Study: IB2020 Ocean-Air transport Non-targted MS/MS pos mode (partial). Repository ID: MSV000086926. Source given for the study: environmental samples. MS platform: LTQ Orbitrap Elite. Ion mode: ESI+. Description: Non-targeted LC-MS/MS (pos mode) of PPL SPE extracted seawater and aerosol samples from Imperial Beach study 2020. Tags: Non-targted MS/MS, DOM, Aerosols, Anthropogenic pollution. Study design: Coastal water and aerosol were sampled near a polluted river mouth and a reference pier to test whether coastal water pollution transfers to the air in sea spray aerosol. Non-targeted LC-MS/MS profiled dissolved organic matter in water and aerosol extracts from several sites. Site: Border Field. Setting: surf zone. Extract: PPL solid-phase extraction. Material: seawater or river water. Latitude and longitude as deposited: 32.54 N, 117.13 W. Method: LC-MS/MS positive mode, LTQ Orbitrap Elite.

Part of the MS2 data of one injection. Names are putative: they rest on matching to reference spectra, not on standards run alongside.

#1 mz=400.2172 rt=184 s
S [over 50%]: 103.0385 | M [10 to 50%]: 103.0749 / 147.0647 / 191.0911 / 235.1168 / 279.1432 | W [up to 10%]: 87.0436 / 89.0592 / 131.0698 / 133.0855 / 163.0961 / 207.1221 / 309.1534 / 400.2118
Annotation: Likely formula C16H30O10 ([M+NH4]+, ion C16H34NO10+). Likely class: Carboxylic acids and derivatives. Confidence 0.92.
Fragment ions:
  87.0436: C4H7O2+
  89.0592: C4H9O2+
  103.0385: C4H7O3+
  103.0749: C5H11O2+
  131.0698: C6H11O3+
  133.0855: C6H13O3+
  147.0647: C6H11O4+
  163.0961: C7H15O4+
  191.0911: C8H15O5+
  207.1221: C9H19O5+
  235.1168: C10H19O6+
  279.1432: C12H23O7+
  309.1534: C13H25O8+
  400.2118: C16H34NO10+ (precursor)
Ranked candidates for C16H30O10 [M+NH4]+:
  COC(=O)CCOCCOCCOCCOCCOCCOCC(=O)O: 0.14
  CCOC(=O)COCCOCCOCCOCCOCCOCC(=O)O (in silico): 0.11
  none of these: 0.75

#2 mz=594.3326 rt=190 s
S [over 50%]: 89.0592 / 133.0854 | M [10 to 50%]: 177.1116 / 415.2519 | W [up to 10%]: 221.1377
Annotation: Likely formula C24H48O15 ([M+NH4]+, ion C24H52NO15+). Likely class: Organooxygen compounds. Confidence 0.99.
Fragment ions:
  89.0592: C4H9O2+
  133.0854: C6H13O3+
  177.1116: C8H17O4+
  221.1377: C10H21O5+
  415.2519: C18H39O10+
Ranked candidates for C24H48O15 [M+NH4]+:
  OCCOCCOCCOCCOCCOCCOCCOCCOCCOC1OC(CO)C(O)C(O)C1O (in silico): 0.21
  none of these: 0.79

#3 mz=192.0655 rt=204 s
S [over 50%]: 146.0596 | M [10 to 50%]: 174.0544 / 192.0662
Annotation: Likely formula C10H9NO3 ([M+H]+, ion C10H10NO3+). Confidence 0.91.
Fragment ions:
  146.0596: C9H8NO+
  174.0544: C10H8NO2+
  192.0662: C10H10NO3+ (precursor)
Ranked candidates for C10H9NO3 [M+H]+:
  (2-oxo-2,3-dihydro-1H-indol-3-yl)acetic acid, O=C(O)CC1C(O)=Nc2ccccc21: 0.48
  2-oxo-1,2,3,4-tetrahydroquinoline-4-carboxylic acid, O=C(O)C1CC(O)=Nc2ccccc21: 0.03
  none of these: 0.49

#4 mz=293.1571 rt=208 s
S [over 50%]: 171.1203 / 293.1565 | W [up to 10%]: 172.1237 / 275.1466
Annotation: No confident match or formula.

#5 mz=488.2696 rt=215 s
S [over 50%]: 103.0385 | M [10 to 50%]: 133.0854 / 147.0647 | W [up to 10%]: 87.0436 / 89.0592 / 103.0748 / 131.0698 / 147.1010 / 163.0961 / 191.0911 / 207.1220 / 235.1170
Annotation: Likely formula C20H38O12 ([M+NH4]+, ion C20H42NO12+). Likely class: Carboxylic acids and derivatives. Confidence 0.90.
Fragment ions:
  87.0436: C4H7O2+
  89.0592: C4H9O2+
  103.0385: C4H7O3+
  103.0748: C5H11O2+
  131.0698: C6H11O3+
  133.0854: C6H13O3+
  147.0647: C6H11O4+
  147.1010: C7H15O3+
  163.0961: C7H15O4+
  191.0911: C8H15O5+
  207.1220: C9H19O5+
  235.1170: C10H19O6+
Ranked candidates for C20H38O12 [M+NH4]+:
  CCOC(=O)COCCOCCOCCOCCOCCOCCOCCOCC(=O)O (in silico): 0.15
  COC(=O)CCOCCOCCOCCOCCOCCOCCOCCOCC(=O)O: 0.13
  COC(=O)COCCOCCOCCOCCOCCOCCOCCOCC(=O)OC: 0.04
  CC(=O)OCCOCCOCCOCCOCCOCCOCCOCCOCC(=O)O: 0.03
  none of these: 0.65

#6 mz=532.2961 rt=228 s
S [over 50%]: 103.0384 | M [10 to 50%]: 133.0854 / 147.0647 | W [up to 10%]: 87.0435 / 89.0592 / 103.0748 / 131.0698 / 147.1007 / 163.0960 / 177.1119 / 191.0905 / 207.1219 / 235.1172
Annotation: Likely formula C22H42O13 ([M+NH4]+, ion C22H46NO13+). Likely class: Carboxylic acids and derivatives. Confidence 0.98.
Fragment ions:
  87.0435: C4H7O2+
  89.0592: C4H9O2+
  103.0384: C4H7O3+
  103.0748: C5H11O2+
  131.0698: C6H11O3+
  133.0854: C6H13O3+
  147.0647: C6H11O4+
  147.1007: C7H15O3+
  163.0960: C7H15O4+
  177.1119: C8H17O4+
  191.0905: C8H15O5+
  207.1219: C9H19O5+
  235.1172: C10H19O6+
Ranked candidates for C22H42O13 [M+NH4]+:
  COC(=O)CCOCCOCCOCCOCCOCCOCCOCCOCCOCC(=O)O: 0.21
  O=CCOCCOCCOCCOCCOCCOCCOCCOCCOCCOCC(=O)O: 0.18
  COC(=O)COCCOCCOCCOCCOCCOCCOCCOCCOCC(=O)OC: 0.06
  CC(=O)OCCOCCOCCOCCOCCOCCOCCOCCOCCOCC(=O)O: 0.06
  none of these: 0.49

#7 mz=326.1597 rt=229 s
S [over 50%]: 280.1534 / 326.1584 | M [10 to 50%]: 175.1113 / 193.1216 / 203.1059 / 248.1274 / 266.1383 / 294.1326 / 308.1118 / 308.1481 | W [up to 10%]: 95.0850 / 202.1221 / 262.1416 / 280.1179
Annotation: Likely formula C16H23NO6 ([M+H]+, ion C16H24NO6+). Likely class: Carboxylic acids and derivatives. Confidence 0.93.
Fragment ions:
  95.0850: C7H11+
  175.1113: C12H15O+
  193.1216: C12H17O2+
  202.1221: C13H16NO+
  203.1059: C13H15O2+
  248.1274: C14H18NO3+
  266.1383: C14H20NO4+
  280.1179: C14H18NO5+
  280.1534: C15H22NO4+
  294.1326: C15H20NO5+
  308.1481: C16H22NO5+
  326.1584: C16H24NO6+ (precursor)

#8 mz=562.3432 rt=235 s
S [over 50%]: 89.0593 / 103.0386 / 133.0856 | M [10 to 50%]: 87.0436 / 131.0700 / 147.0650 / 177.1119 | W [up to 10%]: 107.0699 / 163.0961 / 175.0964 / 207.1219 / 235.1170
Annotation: Likely formula C24H48O13 ([M+NH4]+, ion C24H52NO13+). Likely class: Carboxylic acids and derivatives. Confidence 0.99.
Fragment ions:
  87.0436: C4H7O2+
  89.0593: C4H9O2+
  103.0386: C4H7O3+
  107.0699: C4H11O3+
  131.0700: C6H11O3+
  133.0856: C6H13O3+
  147.0650: C6H11O4+
  163.0961: C7H15O4+
  175.0964: C8H15O4+
  177.1119: C8H17O4+
  207.1219: C9H19O5+
  235.1170: C10H19O6+
Ranked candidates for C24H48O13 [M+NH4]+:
  CCOC(=O)COCCOCCOCCOCCOCCOCCOCCOCCOCCOCCO (in silico): 0.19
  COC(=O)CCOCCOCCOCCOCCOCCOCCOCCOCCOCCOCCO: 0.03
  none of these: 0.78

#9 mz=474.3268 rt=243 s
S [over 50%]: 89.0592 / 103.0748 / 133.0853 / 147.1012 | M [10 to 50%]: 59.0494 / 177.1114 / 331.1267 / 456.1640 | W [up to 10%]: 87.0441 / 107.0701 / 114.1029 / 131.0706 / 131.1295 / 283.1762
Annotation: Likely formula C21H44O10 ([M+NH4]+, ion C21H48NO10+). Likely class: Organooxygen compounds. Confidence 0.94.
Fragment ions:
  59.0494: C3H7O+
  87.0441: C4H7O2+
  89.0592: C4H9O2+
  103.0748: C5H11O2+
  107.0701: C4H11O3+
  131.0706: C6H11O3+
  133.0853: C6H13O3+
  147.1012: C7H15O3+
  177.1114: C8H17O4+
Ranked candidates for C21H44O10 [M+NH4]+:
  CCOCCOCCOCCOCCOCCOCCOCCOCCOCCOC: 0.12
  none of these: 0.88

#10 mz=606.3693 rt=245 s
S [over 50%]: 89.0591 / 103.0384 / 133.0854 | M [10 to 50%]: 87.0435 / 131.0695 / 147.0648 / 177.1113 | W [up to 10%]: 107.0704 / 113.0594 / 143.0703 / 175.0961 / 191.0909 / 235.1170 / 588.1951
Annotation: Likely formula C26H52O14 ([M+NH4]+, ion C26H56NO14+). Confidence 0.97.
Fragment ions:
  87.0435: C4H7O2+
  89.0591: C4H9O2+
  103.0384: C4H7O3+
  107.0704: C4H11O3+
  113.0594: C6H9O2+
  131.0695: C6H11O3+
  133.0854: C6H13O3+
  143.0703: C7H11O3+
  147.0648: C6H11O4+
  175.0961: C8H15O4+
  177.1113: C8H17O4+
  191.0909: C8H15O5+
  235.1170: C10H19O6+
Ranked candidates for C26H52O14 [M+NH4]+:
  CCOC(=O)COCCOCCOCCOCCOCCOCCOCCOCCOCCOCCOCCO (in silico): 0.11
  COC(=O)CCOCCOCCOCCOCCOCCOCCOCCOCCOCCOCCOCCO: 0.06
  none of these: 0.83

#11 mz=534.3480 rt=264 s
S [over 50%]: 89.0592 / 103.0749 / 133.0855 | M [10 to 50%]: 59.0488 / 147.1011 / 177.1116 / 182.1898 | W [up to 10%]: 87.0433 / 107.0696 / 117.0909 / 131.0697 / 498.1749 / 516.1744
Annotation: Composition C23H52NO12+; not identified further. Likely class: Organooxygen compounds. Confidence 0.99.
Fragment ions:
  59.0488: C3H7O+
  87.0433: C4H7O2+
  89.0592: C4H9O2+
  103.0749: C5H11O2+
  107.0696: C4H11O3+
  117.0909: C6H13O2+
  131.0697: C6H11O3+
  133.0855: C6H13O3+
  147.1011: C7H15O3+
  177.1116: C8H17O4+
  182.1898: C12H24N+

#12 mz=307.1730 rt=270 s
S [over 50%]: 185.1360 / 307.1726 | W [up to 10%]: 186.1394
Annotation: No confident match or formula.

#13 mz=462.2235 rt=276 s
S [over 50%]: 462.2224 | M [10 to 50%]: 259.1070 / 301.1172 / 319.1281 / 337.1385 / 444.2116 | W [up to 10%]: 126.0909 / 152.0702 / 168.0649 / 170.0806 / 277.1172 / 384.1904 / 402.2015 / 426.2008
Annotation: Tentative composition C23H32N3O7+. Confidence 0.66.
Fragment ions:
  126.0909: C7H12NO+
  152.0702: C8H10NO2+
  168.0649: C8H10NO3+
  170.0806: C8H12NO3+
  259.1070: C14H15N2O3+
  277.1172: C14H17N2O4+
  301.1172: C16H17N2O4+
  319.1281: C16H19N2O5+
  337.1385: C16H21N2O6+
  384.1904: C21H26N3O4+
  402.2015: C21H28N3O5+
  426.2008: C23H28N3O5+
  444.2116: C23H30N3O6+
  462.2224: C23H32N3O7+ (precursor)

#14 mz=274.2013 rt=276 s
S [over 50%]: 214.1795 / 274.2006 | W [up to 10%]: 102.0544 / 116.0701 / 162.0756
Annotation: Composition C14H28NO4+; not identified further. Likely class: Carboxylic acids and derivatives. Confidence 1.00.
Fragment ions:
  102.0544: C4H8NO2+
  116.0701: C5H10NO2+
  162.0756: C6H12NO4+
  214.1795: C12H24NO2+
  274.2006: C14H28NO4+ (precursor)

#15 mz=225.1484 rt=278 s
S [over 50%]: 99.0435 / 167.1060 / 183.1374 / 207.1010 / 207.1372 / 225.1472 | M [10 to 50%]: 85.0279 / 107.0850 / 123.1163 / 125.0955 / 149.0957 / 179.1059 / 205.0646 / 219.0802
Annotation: Composition C13H21O3+; not identified further. Confidence 1.00.
Fragment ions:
  85.0279: C4H5O2+
  99.0435: C5H7O2+
  107.0850: C8H11+
  123.1163: C9H15+
  125.0955: C8H13O+
  149.0957: C10H13O+
  167.1060: C10H15O2+
  179.1059: C11H15O2+
  183.1374: C11H19O2+
  207.1372: C13H19O2+
  225.1472: C13H21O3+ (precursor)

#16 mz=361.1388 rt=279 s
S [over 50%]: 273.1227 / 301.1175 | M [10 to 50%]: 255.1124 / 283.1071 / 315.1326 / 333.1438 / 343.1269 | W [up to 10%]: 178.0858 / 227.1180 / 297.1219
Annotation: Likely formula C18H20N2O6 ([M+H]+, ion C18H21N2O6+). Confidence 0.95.
Fragment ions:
  178.0858: C10H12NO2+
  227.1180: C14H15N2O+
  255.1124: C15H15N2O2+
  273.1227: C15H17N2O3+
  283.1071: C16H15N2O3+
  297.1219: C17H17N2O3+
  301.1175: C16H17N2O4+
  315.1326: C17H19N2O4+
  333.1438: C17H21N2O5+
  343.1269: C18H19N2O5+
Ranked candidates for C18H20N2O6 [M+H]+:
  CC1=C(CCC(=O)O)C(=Cc2[nH]c(C=O)c(C)c2CCC(=O)O)NC1=O (in silico): 0.09
  Cc1c(-c2[nH]c(C=O)c(CCC(=O)O)c2C)[nH]c(C=O)c1CCC(=O)O (in silico): 0.03
  Cc1c(C=O)[nH]c(-c2[nH]c(C=O)c(C)c2CCC(=O)O)c1CCC(=O)O (in silico): 0.03
  none of these: 0.85

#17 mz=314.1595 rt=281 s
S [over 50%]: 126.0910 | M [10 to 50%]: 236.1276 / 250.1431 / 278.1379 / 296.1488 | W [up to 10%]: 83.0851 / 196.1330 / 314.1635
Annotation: Composition C15H24NO6+; not identified further. Likely class: Carboxylic acids and derivatives. Confidence 0.97.
Fragment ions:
  83.0851: C6H11+
  126.0910: C7H12NO+
  196.1330: C11H18NO2+
  236.1276: C13H18NO3+
  250.1431: C14H20NO3+
  278.1379: C15H20NO4+
  296.1488: C15H22NO5+

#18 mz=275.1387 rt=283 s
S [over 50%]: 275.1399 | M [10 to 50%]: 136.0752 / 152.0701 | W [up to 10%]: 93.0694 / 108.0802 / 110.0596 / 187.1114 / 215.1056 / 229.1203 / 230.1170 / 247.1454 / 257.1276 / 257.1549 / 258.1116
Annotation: No confident match or formula.

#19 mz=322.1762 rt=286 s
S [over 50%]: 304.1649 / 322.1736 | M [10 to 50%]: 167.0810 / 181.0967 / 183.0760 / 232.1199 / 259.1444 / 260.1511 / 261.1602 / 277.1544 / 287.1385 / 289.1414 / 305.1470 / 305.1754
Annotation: Composition C16H24N3O4+; not identified further. Confidence 0.98.
Fragment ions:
  167.0810: C8H11N2O2+
  181.0967: C9H13N2O2+
  183.0760: C8H11N2O3+
  232.1199: C13H16N2O2+•
  260.1511: C15H20N2O2+•
  277.1544: C15H21N2O3+
  287.1385: C16H19N2O3+
  289.1414: C15H19N3O3+•
  304.1649: C16H22N3O3+
  322.1736: C16H24N3O4+ (precursor)

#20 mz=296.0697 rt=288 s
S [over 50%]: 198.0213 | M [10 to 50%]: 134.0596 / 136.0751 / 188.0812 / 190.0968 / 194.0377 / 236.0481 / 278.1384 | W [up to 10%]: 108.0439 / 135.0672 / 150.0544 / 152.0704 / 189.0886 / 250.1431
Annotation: Level 3: C12H13N3O4S | [M+H]+ | Acetyl-sulfamethoxazole or isomer | S(=O)(=O)(Nc1cc(C)on1)c1ccc(NC(C)=O)cc1. (Benzene and substituted derivatives).
Fragment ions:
  108.0439: C6H6NO+
  134.0596: C8H8NO+
  136.0751: C8H10NO+
  150.0544: C8H8NO2+
  188.0812: C10H10N3O+
  190.0968: C10H12N3O+
  194.0377: C8H8N3OS+
  198.0213: C8H8NO3S+
  236.0481: C10H10N3O2S+

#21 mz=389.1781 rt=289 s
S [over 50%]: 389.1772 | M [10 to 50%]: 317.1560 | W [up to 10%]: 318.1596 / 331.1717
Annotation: Likely formula C16H30O9 ([M+Na]+, ion C16H30NaO9+). Likely class: Carboxylic acids and derivatives. Confidence 0.96.
Fragment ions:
  317.1560: C13H26NaO7+
  331.1717: C14H28NaO7+
  389.1772: C16H30NaO9+ (precursor)
Ranked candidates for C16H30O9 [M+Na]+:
  C=COCCOCCOCCOCCOCCOCCOCC(=O)O: 0.15
  none of these: 0.85

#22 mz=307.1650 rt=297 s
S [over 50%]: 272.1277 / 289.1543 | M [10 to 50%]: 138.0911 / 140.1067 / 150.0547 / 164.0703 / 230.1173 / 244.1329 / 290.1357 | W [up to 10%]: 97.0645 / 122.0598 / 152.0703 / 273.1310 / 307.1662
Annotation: Composition C16H23N2O4+; not identified further. Confidence 0.98.
Fragment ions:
  97.0645: C6H9O+
  122.0598: C7H8NO+
  138.0911: C8H12NO+
  140.1067: C8H14NO+
  150.0547: C8H8NO2+
  152.0703: C8H10NO2+
  164.0703: C9H10NO2+
  230.1173: C14H16NO2+
  244.1329: C15H18NO2+
  272.1277: C16H18NO3+
  289.1543: C16H21N2O3+
  307.1662: C16H23N2O4+ (precursor)

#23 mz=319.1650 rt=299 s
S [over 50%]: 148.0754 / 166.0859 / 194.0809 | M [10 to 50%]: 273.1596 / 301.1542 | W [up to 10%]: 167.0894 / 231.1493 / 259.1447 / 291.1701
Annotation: Likely formula C17H22N2O4 ([M+H]+, ion C17H23N2O4+). Confidence 0.96.
Fragment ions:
  148.0754: C9H10NO+
  166.0859: C9H12NO2+
  194.0809: C10H12NO3+
  231.1493: C14H19N2O+
  273.1596: C16H21N2O2+
  291.1701: C16H23N2O3+
  301.1542: C17H21N2O3+

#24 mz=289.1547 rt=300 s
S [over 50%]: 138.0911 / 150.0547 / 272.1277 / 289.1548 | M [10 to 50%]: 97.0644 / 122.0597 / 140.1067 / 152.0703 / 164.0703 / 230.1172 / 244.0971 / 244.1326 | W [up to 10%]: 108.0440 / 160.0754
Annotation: Composition C16H21N2O3+; not identified further. Confidence 0.99.
Fragment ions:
  97.0644: C6H9O+
  108.0440: C6H6NO+
  122.0597: C7H8NO+
  138.0911: C8H12NO+
  140.1067: C8H14NO+
  150.0547: C8H8NO2+
  152.0703: C8H10NO2+
  160.0754: C10H10NO+
  164.0703: C9H10NO2+
  230.1172: C14H16NO2+
  244.1326: C15H18NO2+
  272.1277: C16H18NO3+
  289.1548: C16H21N2O3+ (precursor)

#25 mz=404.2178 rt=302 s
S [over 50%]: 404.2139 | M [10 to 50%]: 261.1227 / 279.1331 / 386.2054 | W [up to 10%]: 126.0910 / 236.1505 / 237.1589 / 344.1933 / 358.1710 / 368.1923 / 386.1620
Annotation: Unassigned.

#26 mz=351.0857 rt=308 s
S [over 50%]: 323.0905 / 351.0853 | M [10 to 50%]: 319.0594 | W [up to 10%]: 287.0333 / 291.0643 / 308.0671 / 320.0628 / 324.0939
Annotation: Composition C20H15O6+; not identified further. Confidence 0.99.
Fragment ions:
  291.0643: C18H11O4+
  319.0594: C19H11O5+
  323.0905: C19H15O5+
  351.0853: C20H15O6+ (precursor)

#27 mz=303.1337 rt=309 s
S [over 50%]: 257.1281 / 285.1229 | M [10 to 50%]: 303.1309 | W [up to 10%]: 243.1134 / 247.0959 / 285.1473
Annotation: Likely formula C16H18N2O4 ([M+H]+, ion C16H19N2O4+). Confidence 0.88.
Fragment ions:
  247.0959: C14H15O4+
  257.1281: C15H17N2O2+
  285.1229: C16H17N2O3+
  303.1309: C16H19N2O4+ (precursor)
Ranked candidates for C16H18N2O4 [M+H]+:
  C=CC1=C(C)C(=CC2=C(C)C(CCC(=O)O)C(=O)N2)NC1=O: 0.08
  CCC1=C(C)C(=O)NC1=CC1=NC(=O)C(CCC(=O)O)=C1C (in silico): 0.03
  none of these: 0.89

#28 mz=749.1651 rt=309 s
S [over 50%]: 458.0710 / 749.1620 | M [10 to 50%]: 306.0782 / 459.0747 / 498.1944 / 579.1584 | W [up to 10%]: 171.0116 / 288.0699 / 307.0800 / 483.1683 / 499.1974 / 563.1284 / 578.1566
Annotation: Composition C37H37N2O9S3+; not identified further. Likely class: Benzene and substituted derivatives. Confidence 1.00.
Fragment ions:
  288.0699: C11H14NO8+
  306.0782: C15H16NO4S+
  458.0710: C22H20NO6S2+
  498.1944: C27H32NO6S+
  563.1284: C29H27N2O6S2+
  749.1620: C37H37N2O9S3+ (precursor)

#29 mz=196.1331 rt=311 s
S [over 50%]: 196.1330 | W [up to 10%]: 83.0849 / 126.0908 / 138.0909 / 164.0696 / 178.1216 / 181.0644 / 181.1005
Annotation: Composition C11H18NO2+; not identified further. Confidence 0.98.
Fragment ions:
  83.0849: C6H11+
  126.0908: C7H12NO+
  138.0909: C8H12NO+
  178.1216: C11H16NO+
  196.1330: C11H18NO2+ (precursor)

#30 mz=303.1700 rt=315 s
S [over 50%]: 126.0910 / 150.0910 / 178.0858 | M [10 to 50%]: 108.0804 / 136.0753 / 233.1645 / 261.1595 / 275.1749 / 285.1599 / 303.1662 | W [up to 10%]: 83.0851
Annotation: Composition C17H23N2O3+; not identified further. Confidence 0.99.
Fragment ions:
  83.0851: C6H11+
  108.0804: C7H10N+
  126.0910: C7H12NO+
  136.0753: C8H10NO+
  150.0910: C9H12NO+
  178.0858: C10H12NO2+
  233.1645: C14H21N2O+
  261.1595: C15H21N2O2+
  275.1749: C16H23N2O2+
  303.1662: C17H23N2O3+ (precursor)

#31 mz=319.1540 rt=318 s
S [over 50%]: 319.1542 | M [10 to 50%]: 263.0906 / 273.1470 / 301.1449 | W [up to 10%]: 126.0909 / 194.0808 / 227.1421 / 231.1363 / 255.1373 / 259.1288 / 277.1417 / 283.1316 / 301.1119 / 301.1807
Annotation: Composition C18H23O5+; not identified further. Confidence 0.99.
Fragment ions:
  227.1421: C16H19O+
  231.1363: C15H19O2+
  255.1373: C17H19O2+
  263.0906: C14H15O5+
  273.1470: C17H21O3+
  277.1417: C16H21O4+
  283.1316: C18H19O3+
  319.1542: C18H23O5+ (precursor)

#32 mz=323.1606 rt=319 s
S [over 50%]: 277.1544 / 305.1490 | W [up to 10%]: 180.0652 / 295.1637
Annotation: Likely formula C16H22N2O5 ([M+H]+, ion C16H23N2O5+). Confidence 0.88.
Fragment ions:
  180.0652: C9H10NO3+
  277.1544: C15H21N2O3+
  295.1637: C15H23N2O4+
  305.1490: C16H21N2O4+

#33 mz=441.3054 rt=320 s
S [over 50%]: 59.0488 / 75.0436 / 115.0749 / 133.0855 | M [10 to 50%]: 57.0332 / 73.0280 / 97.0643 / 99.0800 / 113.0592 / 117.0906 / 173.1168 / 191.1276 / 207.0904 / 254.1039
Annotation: Likely formula C21H44O9 ([M+H]+, ion C21H45O9+). Confidence 0.94.
Fragment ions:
  57.0332: C3H5O+
  59.0488: C3H7O+
  73.0280: C3H5O2+
  75.0436: C3H7O2+
  97.0643: C6H9O+
  99.0800: C6H11O+
  113.0592: C6H9O2+
  115.0749: C6H11O2+
  117.0906: C6H13O2+
  133.0855: C6H13O3+
  173.1168: C9H17O3+
  191.1276: C9H19O4+
